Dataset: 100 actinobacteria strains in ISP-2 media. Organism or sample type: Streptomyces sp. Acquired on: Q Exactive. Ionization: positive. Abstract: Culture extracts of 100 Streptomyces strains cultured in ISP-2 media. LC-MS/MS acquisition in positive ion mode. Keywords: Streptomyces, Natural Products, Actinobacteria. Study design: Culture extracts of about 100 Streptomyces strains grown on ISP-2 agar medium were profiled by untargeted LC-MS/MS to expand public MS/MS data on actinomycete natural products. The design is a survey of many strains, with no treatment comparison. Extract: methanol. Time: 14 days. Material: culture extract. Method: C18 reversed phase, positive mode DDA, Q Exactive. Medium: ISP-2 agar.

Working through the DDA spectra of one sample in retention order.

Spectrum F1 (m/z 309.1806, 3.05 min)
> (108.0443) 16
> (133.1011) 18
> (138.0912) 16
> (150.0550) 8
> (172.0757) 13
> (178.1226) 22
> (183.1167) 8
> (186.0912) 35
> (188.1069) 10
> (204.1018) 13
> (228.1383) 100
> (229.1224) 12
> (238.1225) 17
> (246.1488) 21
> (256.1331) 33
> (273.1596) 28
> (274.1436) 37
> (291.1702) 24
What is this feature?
Ion formula probably C16H25N2O4+.
Peak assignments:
- 108.0443 C6H6NO+
- 133.1011 C10H13+ loss of C6H12N2O4
- 138.0912 C8H12NO+ loss of C8H13NO3
- 150.0550 C8H8NO2+ loss of C8H17NO2
- 178.1226 C11H16NO+ loss of C5H9NO3
- 183.1167 C14H15+ loss of C2H10N2O4
- 188.1069 C12H14NO+ loss of C4H11NO3
- 204.1018 C12H14NO2+ loss of C4H11NO2
- 228.1383 C15H18NO+ loss of CH7NO3
- 229.1224 C15H17O2+ loss of CH8N2O2
- 238.1225 C16H16NO+ loss of H9NO3
- 246.1488 C15H20NO2+ loss of CH5NO2
- 256.1331 C16H18NO2+ loss of 2 H2O + NH3
- 273.1596 C16H21N2O2+ loss of 2 H2O
- 274.1436 C16H20NO3+ loss of H2O + NH3
- 291.1702 C16H23N2O3+ loss of H2O

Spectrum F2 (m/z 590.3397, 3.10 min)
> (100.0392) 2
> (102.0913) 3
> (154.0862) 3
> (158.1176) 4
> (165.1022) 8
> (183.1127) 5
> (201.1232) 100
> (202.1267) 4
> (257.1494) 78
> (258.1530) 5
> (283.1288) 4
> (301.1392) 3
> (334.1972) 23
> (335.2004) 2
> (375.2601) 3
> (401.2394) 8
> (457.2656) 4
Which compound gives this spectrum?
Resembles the [M+H]+ spectrum of MFO-1 (CC(=O)N(O)CCCCCNC(=O)CCC(=O)N(O)CCCCCNC(=O)CCC(=O)N(O)CCCCC(=O)O, m/z 576.3239); the precursor differs by +CH2. So [M+H]+ of C26H47N5O10. Treat the relationship as a lead only.
Peak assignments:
- 100.0392 C4H6NO2+
- 102.0913 C5H12NO+
- 154.0862 C8H12NO2+
- 158.1176 C8H16NO2+
- 165.1022 C9H13N2O+
- 183.1127 C9H15N2O2+
- 201.1232 C9H17N2O3+
- 257.1494 C12H21N2O4+
- 283.1288 C13H19N2O5+
- 301.1392 C13H21N2O6+
- 334.1972 C14H28N3O6+
- 375.2601 C17H35N4O5+
- 457.2656 C21H37N4O7+ loss of C5H11NO3

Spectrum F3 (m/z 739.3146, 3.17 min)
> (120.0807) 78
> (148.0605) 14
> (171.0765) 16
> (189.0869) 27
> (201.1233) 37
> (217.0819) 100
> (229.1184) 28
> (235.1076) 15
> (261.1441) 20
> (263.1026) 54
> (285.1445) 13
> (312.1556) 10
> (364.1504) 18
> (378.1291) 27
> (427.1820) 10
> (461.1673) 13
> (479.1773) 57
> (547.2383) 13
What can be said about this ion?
C32H47N6O14+; most likely C32H46N6O14 as [M+H]+. No structure assigned. Class: Polypeptides.
Peak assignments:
- 120.0807 C8H10N+
- 148.0605 C5H10NO4+
- 171.0765 C7H11N2O3+
- 189.0869 C7H13N2O4+
- 201.1233 C9H17N2O3+
- 217.0819 C8H13N2O5+
- 229.1184 C10H17N2O4+
- 235.1076 C12H15N2O3+
- 261.1441 C11H21N2O5+
- 263.1026 C13H15N2O4+
- 312.1556 C14H22N3O5+
- 364.1504 C17H22N3O6+
- 378.1291 C17H20N3O7+
- 461.1673 C21H25N4O8+

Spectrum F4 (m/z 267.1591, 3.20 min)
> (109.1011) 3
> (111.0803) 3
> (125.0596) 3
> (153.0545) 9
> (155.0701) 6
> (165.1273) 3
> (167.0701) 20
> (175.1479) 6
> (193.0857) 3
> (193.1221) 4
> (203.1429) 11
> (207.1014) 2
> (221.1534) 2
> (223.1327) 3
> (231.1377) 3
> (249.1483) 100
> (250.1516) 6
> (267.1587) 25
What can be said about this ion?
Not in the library, but it fragments like 9a-hydroxy-3,4a,5-trimethyl-5,6,7,8,8a,9-hexahydro-4H-benzo[f][1]benzofuran-2-one (CC1=C2CC3(C)C(C)CCCC3CC2(O)OC1=O) offset by +15.9949 = +O. So [M+H]+ of C15H22O4. The formula is firmer than the structure.
Peak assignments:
- 109.1011 C8H13+ loss of C7H10O4
- 111.0803 C7H11O+ loss of C8H12O3
- 125.0596 C7H9O2+ loss of C8H14O2
- 153.0545 C8H9O3+ loss of C7H14O
- 155.0701 C8H11O3+ loss of C7H12O
- 167.0701 C9H11O3+ loss of C6H12O
- 193.0857 C11H13O3+ loss of C4H10O
- 203.1429 C14H19O+ loss of CH2O2 + H2O
- 207.1014 C12H15O3+ loss of C3H8O
- 221.1534 C14H21O2+ loss of CH2O2
- 231.1377 C15H19O2+ loss of 2 H2O
- 249.1483 C15H21O3+ loss of H2O
- 267.1587 precursor

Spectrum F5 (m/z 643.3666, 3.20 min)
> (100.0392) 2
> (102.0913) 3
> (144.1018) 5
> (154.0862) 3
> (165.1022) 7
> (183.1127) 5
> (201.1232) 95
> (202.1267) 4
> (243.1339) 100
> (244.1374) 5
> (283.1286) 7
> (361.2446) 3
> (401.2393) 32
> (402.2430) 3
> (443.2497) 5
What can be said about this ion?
Ion formula probably C29H51N6O10+. Another ion of the same compound would help confirm this.
Peak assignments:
- 144.1018 C7H14NO2+
- 165.1022 C9H13N2O+
- 183.1127 C9H15N2O2+
- 201.1232 C9H17N2O3+
- 243.1339 C11H19N2O4+
- 283.1286 C13H19N2O5+
- 443.2497 C20H35N4O7+

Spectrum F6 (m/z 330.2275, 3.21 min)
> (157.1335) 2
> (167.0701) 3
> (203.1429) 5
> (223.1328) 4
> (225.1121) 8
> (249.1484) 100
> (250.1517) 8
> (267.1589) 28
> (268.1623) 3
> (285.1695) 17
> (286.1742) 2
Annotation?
C17H32NO5+; most likely C17H28O5 as [M+NH4]+. No structure assigned.
Peak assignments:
- 203.1429 C14H19O+ loss of C3H13NO4
- 249.1484 C15H21O3+ loss of C2H11NO2
- 267.1589 C15H23O4+ loss of C2H9NO
- 285.1695 C15H25O5+ loss of C2H7N

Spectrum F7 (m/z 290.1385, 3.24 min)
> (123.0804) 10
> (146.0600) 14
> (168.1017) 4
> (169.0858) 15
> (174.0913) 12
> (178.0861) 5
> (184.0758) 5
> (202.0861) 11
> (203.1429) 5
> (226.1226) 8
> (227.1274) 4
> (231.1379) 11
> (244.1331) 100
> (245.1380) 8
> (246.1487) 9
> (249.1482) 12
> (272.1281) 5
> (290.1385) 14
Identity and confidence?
C16H20NO4+; most likely C16H19NO4 as [M+H]+. No structure assigned.
Peak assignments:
- 146.0600 C9H8NO+ loss of C7H12O3
- 169.0858 C9H13O3+ loss of C7H7NO
- 174.0913 C11H12NO+ loss of C5H8O3
- 178.0861 C10H12NO2+ loss of C6H8O2
- 184.0758 C12H10NO+ loss of C4H10O3
- 202.0861 C12H12NO2+ loss of C4H8O2
- 203.1429 C14H19O+ loss of C2HNO3
- 226.1226 C15H16NO+ loss of CH2O2 + H2O
- 231.1379 C15H19O2+ loss of CHNO2
- 244.1331 C15H18NO2+ loss of CH2O2
- 246.1487 C15H20NO2+ loss of CO2
- 272.1281 C16H18NO3+ loss of H2O
- 290.1385 precursor

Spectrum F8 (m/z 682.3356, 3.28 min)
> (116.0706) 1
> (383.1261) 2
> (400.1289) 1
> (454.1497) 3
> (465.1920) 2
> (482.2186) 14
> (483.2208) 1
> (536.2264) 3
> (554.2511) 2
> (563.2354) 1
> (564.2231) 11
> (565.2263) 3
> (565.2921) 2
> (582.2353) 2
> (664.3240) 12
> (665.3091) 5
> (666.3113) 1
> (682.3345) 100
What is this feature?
Level 4: C34H44FN7O7 | [M+H]+.
Peak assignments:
- 116.0706 C5H10NO2+
- 454.1497 C22H22N4O7+•
- 554.2511 C27H33FN7O5+ loss of C7H12O2
- 564.2231 C29H31FN5O6+ loss of C5H14N2O
- 582.2353 C29H33FN5O7+ loss of C5H12N2
- 664.3240 C34H43FN7O6+ loss of H2O
- 665.3091 C34H42FN6O7+ loss of NH3
- 682.3345 precursor

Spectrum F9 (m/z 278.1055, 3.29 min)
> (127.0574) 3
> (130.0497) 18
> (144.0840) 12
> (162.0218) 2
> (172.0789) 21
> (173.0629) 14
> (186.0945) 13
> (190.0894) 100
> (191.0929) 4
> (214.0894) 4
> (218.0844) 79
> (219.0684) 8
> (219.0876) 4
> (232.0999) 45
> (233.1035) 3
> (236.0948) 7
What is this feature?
C11H20NO5S+; most likely C11H19NO5S as [M+H]+. No structure assigned. Class: Carboxylic acids and derivatives.
Peak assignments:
- 130.0497 C5H8NO3+ loss of C6H12O2S
- 144.0840 C7H14NS+ loss of C4H6O5
- 172.0789 C8H14NOS+ loss of C3H6O4
- 173.0629 C8H13O2S+ loss of C3H7NO3
- 186.0945 C9H16NOS+ loss of C2H4O4
- 190.0894 C8H16NO2S+ loss of C3H4O3
- 214.0894 C10H16NO2S+ loss of CH2O2 + H2O
- 218.0844 C9H16NO3S+ loss of C2H4O2
- 219.0684 C9H15O4S+ loss of C2H5NO
- 232.0999 C10H18NO3S+ loss of CH2O2
- 236.0948 C9H18NO4S+ loss of C2H2O
Structure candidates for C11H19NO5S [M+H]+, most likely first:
- 0.09 CCCCC(SCC(NC(C)=O)C(=O)O)C(=O)O (in silico)
- 0.04 6-(2-acetamido-2-carboxyethyl)sulfanylhexanoic acid, CC(=O)NC(CSCCCCCC(=O)O)C(=O)O
- 0.87 none of these

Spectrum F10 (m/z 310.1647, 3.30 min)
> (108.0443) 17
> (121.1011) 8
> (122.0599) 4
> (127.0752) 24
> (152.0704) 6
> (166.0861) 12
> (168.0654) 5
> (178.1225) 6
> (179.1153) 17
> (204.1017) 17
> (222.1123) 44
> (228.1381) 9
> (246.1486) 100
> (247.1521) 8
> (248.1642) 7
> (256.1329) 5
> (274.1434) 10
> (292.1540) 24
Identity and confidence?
Composition C16H24NO5+; not identified further.
Peak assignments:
- 108.0443 C6H6NO+
- 121.1011 C9H13+ loss of C7H11NO5
- 122.0599 C7H8NO+ loss of C9H16O4
- 127.0752 C7H11O2+ loss of C9H13NO3
- 152.0704 C8H10NO2+ loss of C8H14O3
- 166.0861 C9H12NO2+ loss of C7H12O3
- 168.0654 C8H10NO3+ loss of C8H14O2
- 178.1225 C11H16NO+ loss of C5H8O4
- 204.1017 C12H14NO2+ loss of C4H10O3
- 222.1123 C12H16NO3+ loss of C4H8O2
- 228.1381 C15H18NO+ loss of CH6O4
- 246.1486 C15H20NO2+ loss of CH2O2 + H2O
- 248.1642 C15H22NO2+ loss of CH2O3
- 256.1329 C16H18NO2+ loss of 3 H2O
- 274.1434 C16H20NO3+ loss of 2 H2O
- 292.1540 C16H22NO4+ loss of H2O

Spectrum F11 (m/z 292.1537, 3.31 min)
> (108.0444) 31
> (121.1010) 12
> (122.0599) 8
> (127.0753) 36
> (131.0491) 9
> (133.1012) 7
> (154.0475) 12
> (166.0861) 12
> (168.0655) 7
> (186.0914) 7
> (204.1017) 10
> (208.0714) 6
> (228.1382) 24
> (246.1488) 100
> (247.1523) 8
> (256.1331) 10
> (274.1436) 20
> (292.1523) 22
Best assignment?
Composition C16H22NO4+; not identified further. Co-elutes with F10, which gives this ion as a fragment: possibly formed in the source.
Peak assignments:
- 108.0444 C6H6NO+ loss of C10H16O3
- 121.1010 C9H13+ loss of C7H9NO4
- 122.0599 C7H8NO+ loss of C9H14O3
- 127.0753 C7H11O2+ loss of C9H11NO2
- 131.0491 C9H7O+ loss of C7H15NO3
- 133.1012 C10H13+ loss of C6H9NO4
- 166.0861 C9H12NO2+ loss of C7H10O2
- 168.0655 C8H10NO3+ loss of C8H12O
- 186.0914 C12H12NO+ loss of C4H10O3
- 204.1017 C12H14NO2+ loss of C4H8O2
- 228.1382 C15H18NO+ loss of CH2O2 + H2O
- 246.1488 C15H20NO2+ loss of CH2O2
- 256.1331 C16H18NO2+ loss of 2 H2O
- 274.1436 C16H20NO3+ loss of H2O
- 292.1523 precursor

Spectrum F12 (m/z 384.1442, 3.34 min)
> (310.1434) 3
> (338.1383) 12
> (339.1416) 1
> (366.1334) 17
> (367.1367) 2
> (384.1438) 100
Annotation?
Composition C21H22NO6+; not identified further.
Peak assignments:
- 310.1434 C19H20NO3+ loss of C2H2O3
- 338.1383 C20H20NO4+ loss of CH2O2
- 366.1334 C21H20NO5+ loss of H2O
- 384.1438 precursor

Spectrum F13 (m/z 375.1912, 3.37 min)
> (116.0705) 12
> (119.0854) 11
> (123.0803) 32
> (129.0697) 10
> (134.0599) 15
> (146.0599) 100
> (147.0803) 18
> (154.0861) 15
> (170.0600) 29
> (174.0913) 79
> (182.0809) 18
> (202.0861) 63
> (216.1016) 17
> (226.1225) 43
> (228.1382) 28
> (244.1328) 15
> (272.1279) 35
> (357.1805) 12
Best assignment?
C20H27N2O5+; most likely C20H26N2O5 as [M+H]+. No structure assigned.
Peak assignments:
- 116.0705 C5H10NO2+
- 119.0854 C9H11+
- 129.0697 C10H9+
- 134.0599 C8H8NO+
- 146.0599 C9H8NO+
- 147.0803 C10H11O+
- 154.0861 C8H12NO2+
- 170.0600 C11H8NO+
- 174.0913 C11H12NO+
- 182.0809 C9H12NO3+ loss of C11H15NO2
- 202.0861 C12H12NO2+ loss of C8H15NO3
- 216.1016 C13H14NO2+ loss of C7H13NO3
- 226.1225 C15H16NO+ loss of C5H11NO4
- 228.1382 C15H18NO+ loss of C5H9NO4
- 244.1328 C15H18NO2+ loss of C5H9NO3
- 272.1279 C16H18NO3+ loss of C4H9NO2
- 357.1805 C20H25N2O4+ loss of H2O

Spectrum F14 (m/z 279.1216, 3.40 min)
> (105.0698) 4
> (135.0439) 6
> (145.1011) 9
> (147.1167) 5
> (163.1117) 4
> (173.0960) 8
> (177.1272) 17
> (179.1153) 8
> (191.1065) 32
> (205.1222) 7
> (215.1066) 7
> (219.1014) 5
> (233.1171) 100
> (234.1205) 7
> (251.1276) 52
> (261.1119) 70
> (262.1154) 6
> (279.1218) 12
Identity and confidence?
Composition C15H19O5+; not identified further.
Peak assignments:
- 105.0698 C8H9+ loss of C7H10O5
- 135.0439 C8H7O2+ loss of C7H12O3
- 145.1011 C11H13+ loss of C4H6O5
- 147.1167 C11H15+ loss of C4H4O5
- 163.1117 C11H15O+ loss of C4H4O4
- 173.0960 C12H13O+ loss of C3H6O4
- 177.1272 C12H17O+ loss of C3H2O4
- 191.1065 C12H15O2+ loss of C3H4O3
- 205.1222 C13H17O2+ loss of C2H2O3
- 215.1066 C14H15O2+ loss of CH2O2 + H2O
- 219.1014 C13H15O3+ loss of C2H4O2
- 233.1171 C14H17O3+ loss of CH2O2
- 251.1276 C14H19O4+ loss of CO
- 261.1119 C15H17O4+ loss of H2O
- 279.1218 precursor

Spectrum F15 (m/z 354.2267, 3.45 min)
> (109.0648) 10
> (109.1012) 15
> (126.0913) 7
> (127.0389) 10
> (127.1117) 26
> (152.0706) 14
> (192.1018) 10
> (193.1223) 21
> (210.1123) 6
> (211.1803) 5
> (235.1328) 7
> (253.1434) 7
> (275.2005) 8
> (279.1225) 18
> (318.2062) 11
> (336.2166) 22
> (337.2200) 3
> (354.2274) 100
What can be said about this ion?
Composition C19H32NO5+; not identified further.
Peak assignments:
- 109.0648 C7H9O+
- 109.1012 C8H13+
- 126.0913 C7H12NO+
- 127.0389 C6H7O3+
- 127.1117 C8H15O+
- 152.0706 C8H10NO2+
- 192.1018 C11H14NO2+ loss of C8H18O3
- 193.1223 C12H17O2+ loss of C7H15NO3
- 210.1123 C11H16NO3+ loss of C8H16O2
- 235.1328 C14H19O3+ loss of C5H13NO2
- 253.1434 C14H21O4+ loss of C5H11NO
- 275.2005 C18H27O2+ loss of CH5NO3
- 318.2062 C19H28NO3+ loss of 2 H2O
- 336.2166 C19H30NO4+ loss of H2O
- 354.2274 precursor

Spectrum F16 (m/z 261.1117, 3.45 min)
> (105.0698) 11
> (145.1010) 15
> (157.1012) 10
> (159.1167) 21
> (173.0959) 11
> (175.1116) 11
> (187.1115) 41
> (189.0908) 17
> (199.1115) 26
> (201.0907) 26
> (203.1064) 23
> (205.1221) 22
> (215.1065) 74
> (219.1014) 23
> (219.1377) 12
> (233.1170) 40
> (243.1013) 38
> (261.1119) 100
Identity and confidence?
Composition C15H17O4+; not identified further. May be an in-source fragment of F14.
Peak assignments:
- 105.0698 C8H9+ loss of C7H8O4
- 145.1010 C11H13+ loss of C4H4O4
- 157.1012 C12H13+ loss of C3H4O4
- 159.1167 C12H15+ loss of C3H2O4
- 173.0959 C12H13O+ loss of C3H4O3
- 175.1116 C12H15O+ loss of C3H2O3
- 187.1115 C13H15O+ loss of C2H2O3
- 189.0908 C12H13O2+ loss of C3H4O2
- 199.1115 C14H15O+ loss of CH2O3
- 201.0907 C13H13O2+ loss of C2H4O2
- 203.1064 C13H15O2+ loss of C2H2O2
- 205.1221 C13H17O2+ loss of C2O2
- 215.1065 C14H15O2+ loss of CH2O2
- 219.1014 C13H15O3+ loss of C2H2O
- 233.1170 C14H17O3+ loss of CO
- 243.1013 C15H15O3+ loss of H2O
- 261.1119 precursor

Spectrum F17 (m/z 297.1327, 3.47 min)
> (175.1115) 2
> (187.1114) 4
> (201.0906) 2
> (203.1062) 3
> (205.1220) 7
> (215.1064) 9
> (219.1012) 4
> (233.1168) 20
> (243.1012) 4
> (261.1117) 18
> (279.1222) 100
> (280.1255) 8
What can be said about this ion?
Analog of Zaluzanin C, 15-hydroxy (C=C1C(=O)OC2C1CCC(=C)C1CC(O)C(CO)C12); mass difference +31.9898, +O2. Likely C15H20O6, observed as [M+H]+. Likely change: two more oxygens. The link is tentative.
Peak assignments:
- 187.1114 C13H15O+ loss of C2H6O5
- 201.0906 C13H13O2+ loss of C2H8O4
- 203.1062 C13H15O2+ loss of C2H6O4
- 205.1220 C13H17O2+ loss of C2H4O4
- 215.1064 C14H15O2+ loss of CH6O4
- 219.1012 C13H15O3+ loss of C2H6O3
- 233.1168 C14H17O3+ loss of CH2O2 + H2O
- 243.1012 C15H15O3+ loss of 3 H2O
- 261.1117 C15H17O4+ loss of 2 H2O
- 279.1222 C15H19O5+ loss of H2O

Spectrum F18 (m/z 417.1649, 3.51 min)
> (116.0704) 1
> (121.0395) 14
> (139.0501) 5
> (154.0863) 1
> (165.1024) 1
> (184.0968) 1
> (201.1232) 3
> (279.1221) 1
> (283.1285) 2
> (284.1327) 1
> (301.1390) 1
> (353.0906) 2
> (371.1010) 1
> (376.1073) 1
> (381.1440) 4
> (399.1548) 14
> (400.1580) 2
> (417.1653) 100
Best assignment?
Ion formula probably C21H25N2O7+.
Peak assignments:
- 121.0395 C6H5N2O+
- 139.0501 C6H7N2O2+
- 154.0863 C8H12NO2+
- 165.1024 C9H13N2O+
- 184.0968 C9H14NO3+
- 201.1232 C9H17N2O3+
- 283.1285 C13H19N2O5+ loss of C8H6O2
- 301.1390 C13H21N2O6+ loss of C8H4O
- 381.1440 C21H21N2O5+ loss of 2 H2O
- 399.1548 C21H23N2O6+ loss of H2O
- 417.1653 precursor

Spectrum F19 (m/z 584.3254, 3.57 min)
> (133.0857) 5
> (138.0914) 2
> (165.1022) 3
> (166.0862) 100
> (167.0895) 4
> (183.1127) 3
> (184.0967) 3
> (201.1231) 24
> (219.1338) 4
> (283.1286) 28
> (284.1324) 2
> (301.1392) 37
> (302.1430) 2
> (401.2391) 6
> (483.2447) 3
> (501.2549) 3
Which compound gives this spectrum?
Composition C27H46N5O9+; not identified further.
Peak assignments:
- 133.0857 C6H13O3+
- 166.0862 C9H12NO2+
- 201.1231 C9H17N2O3+
- 219.1338 C9H19N2O4+
- 283.1286 C13H19N2O5+
- 301.1392 C13H21N2O6+
- 401.2391 C18H33N4O6+ loss of C9H13NO3

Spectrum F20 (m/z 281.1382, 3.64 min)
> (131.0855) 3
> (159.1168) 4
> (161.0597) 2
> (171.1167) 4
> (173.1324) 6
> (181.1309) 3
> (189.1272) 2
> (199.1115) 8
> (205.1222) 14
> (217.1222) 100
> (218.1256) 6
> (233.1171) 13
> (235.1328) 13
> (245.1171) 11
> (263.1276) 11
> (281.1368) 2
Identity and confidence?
C15H21O5+; most likely C15H20O5 as [M+H]+. No structure assigned.
Peak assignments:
- 173.1324 C13H17+ loss of C2H4O5
- 199.1115 C14H15O+ loss of CH6O4
- 205.1222 C13H17O2+ loss of C2H4O3
- 217.1222 C14H17O2+ loss of CH2O2 + H2O
- 233.1171 C14H17O3+ loss of CH4O2
- 235.1328 C14H19O3+ loss of CH2O2
- 245.1171 C15H17O3+ loss of 2 H2O
- 263.1276 C15H19O4+ loss of H2O
- 281.1368 precursor

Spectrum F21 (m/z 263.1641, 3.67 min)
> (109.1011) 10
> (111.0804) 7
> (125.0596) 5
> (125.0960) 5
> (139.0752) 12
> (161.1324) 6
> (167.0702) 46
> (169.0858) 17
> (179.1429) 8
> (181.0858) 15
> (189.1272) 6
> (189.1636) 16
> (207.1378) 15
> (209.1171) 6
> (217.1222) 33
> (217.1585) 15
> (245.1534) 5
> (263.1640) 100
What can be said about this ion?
Composition C16H23O3+; not identified further.
Peak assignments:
- 109.1011 C8H13+ loss of C8H10O3
- 111.0804 C7H11O+ loss of C9H12O2
- 125.0596 C7H9O2+ loss of C9H14O
- 125.0960 C8H13O+ loss of C8H10O2
- 139.0752 C8H11O2+ loss of C8H12O
- 161.1324 C12H17+ loss of C4H6O3
- 167.0702 C9H11O3+ loss of C7H12
- 169.0858 C9H13O3+ loss of C7H10
- 179.1429 C12H19O+ loss of C4H4O2
- 181.0858 C10H13O3+ loss of C6H10
- 189.1272 C13H17O+ loss of C3H6O2
- 189.1636 C14H21+ loss of C2H2O3
- 207.1378 C13H19O2+ loss of C3H4O
- 209.1171 C12H17O3+ loss of C4H6
- 217.1222 C14H17O2+ loss of C2H6O
- 217.1585 C15H21O+ loss of CH2O2
- 245.1534 C16H21O2+ loss of H2O
- 263.1640 precursor

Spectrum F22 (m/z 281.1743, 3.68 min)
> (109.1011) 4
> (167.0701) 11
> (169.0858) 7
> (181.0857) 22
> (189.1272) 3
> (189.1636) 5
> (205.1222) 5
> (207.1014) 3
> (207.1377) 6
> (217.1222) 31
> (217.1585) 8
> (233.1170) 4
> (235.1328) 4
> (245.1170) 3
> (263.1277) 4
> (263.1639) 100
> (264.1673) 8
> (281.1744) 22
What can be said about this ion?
Composition C16H25O4+; not identified further.
Peak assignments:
- 109.1011 C8H13+ loss of C8H12O4
- 167.0701 C9H11O3+ loss of C7H14O
- 169.0858 C9H13O3+ loss of C7H12O
- 181.0857 C10H13O3+ loss of C6H12O
- 189.1636 C14H21+ loss of C2H4O4
- 205.1222 C13H17O2+ loss of C3H8O2
- 207.1377 C13H19O2+ loss of C3H6O2
- 217.1222 C14H17O2+ loss of C2H8O2
- 217.1585 C15H21O+ loss of CH2O2 + H2O
- 235.1328 C14H19O3+ loss of C2H6O
- 263.1639 C16H23O3+ loss of H2O
- 281.1744 precursor

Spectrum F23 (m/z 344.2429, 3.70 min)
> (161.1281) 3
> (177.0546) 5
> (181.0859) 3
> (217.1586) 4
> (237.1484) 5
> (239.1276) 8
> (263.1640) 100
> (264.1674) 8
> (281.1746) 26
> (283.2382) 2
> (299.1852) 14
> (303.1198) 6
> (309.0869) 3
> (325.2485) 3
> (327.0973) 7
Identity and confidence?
Composition C18H34NO5+; not identified further.
Peak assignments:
- 177.0546 C10H9O3+ loss of C8H25NO2
- 263.1640 C16H23O3+ loss of C2H11NO2
- 281.1746 C16H25O4+ loss of C2H9NO
- 299.1852 C16H27O5+ loss of C2H7N

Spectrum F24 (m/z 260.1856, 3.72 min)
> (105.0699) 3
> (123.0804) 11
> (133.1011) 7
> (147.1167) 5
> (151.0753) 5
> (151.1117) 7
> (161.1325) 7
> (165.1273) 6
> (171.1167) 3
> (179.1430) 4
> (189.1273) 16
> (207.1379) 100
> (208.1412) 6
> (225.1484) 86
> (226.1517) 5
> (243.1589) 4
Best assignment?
C13H26NO4+; most likely C13H22O4 as [M+NH4]+. No structure assigned.
Peak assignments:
- 133.1011 C10H13+ loss of C3H13NO4
- 147.1167 C11H15+ loss of C2H11NO4
- 151.1117 C10H15O+ loss of C3H11NO3
- 161.1325 C12H17+ loss of CH9NO4
- 165.1273 C11H17O+ loss of C2H9NO3
- 179.1430 C12H19O+ loss of CH7NO3
- 189.1273 C13H17O+ loss of H9NO3
- 207.1379 C13H19O2+ loss of 2 H2O + NH3
- 225.1484 C13H21O3+ loss of H2O + NH3
- 243.1589 C13H23O4+ loss of NH3

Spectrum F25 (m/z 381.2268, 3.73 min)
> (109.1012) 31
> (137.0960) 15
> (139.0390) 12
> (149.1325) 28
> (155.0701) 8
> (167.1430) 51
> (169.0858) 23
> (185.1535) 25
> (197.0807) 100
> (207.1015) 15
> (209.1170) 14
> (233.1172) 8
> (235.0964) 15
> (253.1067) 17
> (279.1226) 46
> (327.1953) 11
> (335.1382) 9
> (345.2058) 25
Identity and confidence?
Ion formula probably C21H33O6+.
Peak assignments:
- 109.1012 C8H13+
- 137.0960 C9H13O+
- 139.0390 C7H7O3+
- 149.1325 C11H17+
- 155.0701 C8H11O3+
- 167.1430 C11H19O+
- 169.0858 C9H13O3+
- 185.1535 C11H21O2+ loss of C10H12O4
- 197.0807 C10H13O4+ loss of C11H20O2
- 207.1015 C12H15O3+ loss of C9H18O3
- 209.1170 C12H17O3+ loss of C9H16O3
- 233.1172 C14H17O3+ loss of C7H16O3
- 235.0964 C13H15O4+ loss of C8H18O2
- 253.1067 C13H17O5+ loss of C8H16O
- 279.1226 C15H19O5+ loss of C6H14O
- 327.1953 C21H27O3+ loss of 3 H2O
- 345.2058 C21H29O4+ loss of 2 H2O

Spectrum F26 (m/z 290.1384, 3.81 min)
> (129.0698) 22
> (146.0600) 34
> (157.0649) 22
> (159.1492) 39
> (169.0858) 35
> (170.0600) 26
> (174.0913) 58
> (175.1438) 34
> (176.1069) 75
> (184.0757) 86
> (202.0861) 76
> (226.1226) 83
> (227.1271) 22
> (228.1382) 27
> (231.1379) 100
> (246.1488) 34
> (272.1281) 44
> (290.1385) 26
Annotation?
Level 4: C16H20NO4+.
Peak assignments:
- 129.0698 C10H9+ loss of C6H11NO4
- 146.0600 C9H8NO+ loss of C7H12O3
- 157.0649 C11H9O+ loss of C5H11NO3
- 169.0858 C9H13O3+ loss of C7H7NO
- 170.0600 C11H8NO+ loss of C5H12O3
- 174.0913 C11H12NO+ loss of C5H8O3
- 176.1069 C11H14NO+ loss of C5H6O3
- 184.0757 C12H10NO+ loss of C4H10O3
- 202.0861 C12H12NO2+ loss of C4H8O2
- 226.1226 C15H16NO+ loss of CH2O2 + H2O
- 228.1382 C15H18NO+ loss of CH2O3
- 231.1379 C15H19O2+ loss of CHNO2
- 246.1488 C15H20NO2+ loss of CO2
- 272.1281 C16H18NO3+ loss of H2O
- 290.1385 precursor

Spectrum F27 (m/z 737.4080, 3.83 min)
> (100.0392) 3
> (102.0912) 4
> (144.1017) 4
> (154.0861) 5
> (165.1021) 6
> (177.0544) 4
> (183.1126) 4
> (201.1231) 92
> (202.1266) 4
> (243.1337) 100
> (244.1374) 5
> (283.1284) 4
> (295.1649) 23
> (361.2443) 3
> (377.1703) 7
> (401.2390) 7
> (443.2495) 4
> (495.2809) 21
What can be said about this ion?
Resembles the [M+H]+ spectrum of deferoxamine (CC(=O)N(O)CCCCCNC(=O)CCC(=O)N(O)CCCCCNC(=O)CCC(=O)N(O)CCCCCN, m/z 561.3606); the precursor differs by +C10H8O3. Formula C35H56N6O11, [M+H]+. The formula is firmer than the structure.
Peak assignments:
- 100.0392 C4H6NO2+
- 102.0912 C5H12NO+
- 144.1017 C7H14NO2+
- 154.0861 C8H12NO2+
- 165.1021 C9H13N2O+
- 183.1126 C9H15N2O2+
- 201.1231 C9H17N2O3+
- 243.1337 C11H19N2O4+
- 283.1284 C13H19N2O5+
- 295.1649 C15H23N2O4+
- 361.2443 C16H33N4O5+

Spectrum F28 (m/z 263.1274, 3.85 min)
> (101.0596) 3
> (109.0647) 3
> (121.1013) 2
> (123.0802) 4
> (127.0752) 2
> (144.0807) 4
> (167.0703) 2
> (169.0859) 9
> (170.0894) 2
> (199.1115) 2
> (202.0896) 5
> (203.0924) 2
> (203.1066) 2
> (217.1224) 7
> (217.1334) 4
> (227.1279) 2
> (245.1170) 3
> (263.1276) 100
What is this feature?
C15H19O4+; most likely C15H18O4 as [M+H]+. No structure assigned.
Peak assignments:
- 101.0596 C5H9O2+ loss of C10H10O2
- 109.0647 C7H9O+ loss of C8H10O3
- 121.1013 C9H13+ loss of C6H6O4
- 127.0752 C7H11O2+ loss of C8H8O2
- 167.0703 C9H11O3+ loss of C6H8O
- 169.0859 C9H13O3+ loss of C6H6O
- 199.1115 C14H15O+ loss of CH2O2 + H2O
- 203.1066 C13H15O2+ loss of C2H4O2
- 217.1224 C14H17O2+ loss of CH2O2
- 245.1170 C15H17O3+ loss of H2O
- 263.1276 precursor

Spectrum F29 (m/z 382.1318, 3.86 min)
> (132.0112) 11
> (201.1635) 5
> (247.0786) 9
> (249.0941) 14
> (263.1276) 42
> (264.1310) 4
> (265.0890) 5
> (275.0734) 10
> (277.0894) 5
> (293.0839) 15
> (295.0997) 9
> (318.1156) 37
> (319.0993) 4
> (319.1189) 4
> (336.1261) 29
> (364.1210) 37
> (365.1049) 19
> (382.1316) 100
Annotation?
Composition C18H24NO6S+; not identified further.
Peak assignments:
- 132.0112 C4H6NO2S+
- 201.1635 C15H21+ loss of C3H3NO6S
- 247.0786 C14H15O2S+ loss of C4H9NO4
- 249.0941 C14H17O2S+ loss of C4H7NO4
- 263.1276 C15H19O4+ loss of C3H5NO2S
- 265.0890 C14H17O3S+ loss of C4H7NO3
- 275.0734 C15H15O3S+ loss of C3H9NO3
- 277.0894 C15H17O3S+ loss of C3H7NO3
- 293.0839 C15H17O4S+ loss of C3H7NO2
- 295.0997 C15H19O4S+ loss of C3H5NO2
- 318.1156 C17H20NO3S+ loss of CH2O2 + H2O
- 319.0993 C17H19O4S+ loss of CH5NO2
- 336.1261 C17H22NO4S+ loss of CH2O2
- 364.1210 C18H22NO5S+ loss of H2O
- 365.1049 C18H21O6S+ loss of NH3
- 382.1316 precursor
